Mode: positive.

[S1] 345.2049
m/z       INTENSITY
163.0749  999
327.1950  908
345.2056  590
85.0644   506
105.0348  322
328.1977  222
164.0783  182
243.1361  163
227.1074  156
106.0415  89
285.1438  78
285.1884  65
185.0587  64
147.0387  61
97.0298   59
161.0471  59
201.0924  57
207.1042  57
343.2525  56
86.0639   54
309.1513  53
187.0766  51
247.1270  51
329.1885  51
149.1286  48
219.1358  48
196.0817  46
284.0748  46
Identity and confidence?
Fragment formulas: 327.1950 C21H27O3+, 185.0587 C12H9O2+, 163.0749 C10H11O2+, 85.0644 C5H9O+. Composition C21H29O4+; not identified further. Estimated probability 0.94. RT = 312 s.
Structure candidates for C21H28O4 [M+H]+, most likely first: 21-hydroxypregn-4-ene-3,11,20-trione, CC12CCC(=O)C=C1CCC1C2C(=O)CC2(C)C(C(=O)CO)CCC12 (25%); COC(=O)C12C=CC(O)C3C(C)(CCc4ccoc4)C(C)CCC31C2 (3%); none of these (72%)

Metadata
Organism: Homo sapiens
MS platform: maXis
Preparation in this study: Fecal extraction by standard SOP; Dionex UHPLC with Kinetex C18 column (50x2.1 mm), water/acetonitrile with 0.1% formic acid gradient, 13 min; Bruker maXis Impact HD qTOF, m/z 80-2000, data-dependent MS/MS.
Material: feces
Study: Danone fermentation study
